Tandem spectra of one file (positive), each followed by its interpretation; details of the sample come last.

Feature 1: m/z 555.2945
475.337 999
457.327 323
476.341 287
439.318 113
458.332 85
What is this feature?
Likely formula C27H48O8S ([M+Na]+, ion C27H48NaO8S+). Class: Steroids and steroid derivatives. Confidence 0.99. It comes off at 4.8 min.
Assigned peaks: m/z 475.337 C27H48NaO5+ (loss of SO3); m/z 457.327 C27H46NaO4+ (loss of H2O4S); m/z 439.318 C24H48NaO3S+ (loss of C3O5)

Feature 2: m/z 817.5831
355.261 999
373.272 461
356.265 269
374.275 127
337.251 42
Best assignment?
The ion is C48H81O10+. Class: Steroids and steroid derivatives. Confidence 1.00. It comes off at 5.0 min.
Assigned peaks: m/z 373.272 C24H37O3+; m/z 355.261 C24H35O2+; m/z 337.251 C24H33O+

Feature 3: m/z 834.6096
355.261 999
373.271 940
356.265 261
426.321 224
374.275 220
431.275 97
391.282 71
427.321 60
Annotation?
The ion is C48H84NO10+. Class: Steroids and steroid derivatives. Confidence 0.97. It comes off at 5.0 min.
Assigned peaks: m/z 431.275 C33H35+; m/z 391.282 C24H39O4+; m/z 373.271 C24H37O3+; m/z 355.261 C24H35O2+

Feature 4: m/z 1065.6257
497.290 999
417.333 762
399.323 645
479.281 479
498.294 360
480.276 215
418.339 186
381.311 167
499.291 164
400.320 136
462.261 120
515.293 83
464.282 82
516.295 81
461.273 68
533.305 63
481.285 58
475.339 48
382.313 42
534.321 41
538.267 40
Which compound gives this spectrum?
The ion is C54H97O16S2+. Another ion of the same compound would help confirm this. Confidence 0.91. It comes off at 4.9 min.
Assigned peaks: m/z 417.333 C27H45O3+; m/z 399.323 C27H43O2+; m/z 381.311 C27H41O+

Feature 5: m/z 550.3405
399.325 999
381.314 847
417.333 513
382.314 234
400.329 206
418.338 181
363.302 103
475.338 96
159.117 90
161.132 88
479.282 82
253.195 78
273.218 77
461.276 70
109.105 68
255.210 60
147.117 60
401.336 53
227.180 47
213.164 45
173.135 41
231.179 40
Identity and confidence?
The ion is C27H52NO8S+. Class: Steroids and steroid derivatives. Confidence 0.99. It comes off at 4.8 min.
Assigned peaks: m/z 479.282 C27H43O5S+ (loss of H9NO3); m/z 461.276 C27H41O4S+ (loss of H11NO4); m/z 399.325 C24H47O2S+ (loss of C3H5NO6); m/z 255.210 C19H27+; m/z 253.195 C19H25+; m/z 231.179 C13H27OS+; m/z 227.180 C17H23+; m/z 213.164 C16H21+; m/z 173.135 C10H21S+; m/z 161.132 C12H17+; m/z 159.117 C12H15+; m/z 147.117 C11H15+

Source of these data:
Source given for the study: animalia
Instrument: maXis
Preparation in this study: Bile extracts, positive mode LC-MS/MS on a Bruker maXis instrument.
Method: positive mode LC-MS/MS, maXis
Material: bile
Data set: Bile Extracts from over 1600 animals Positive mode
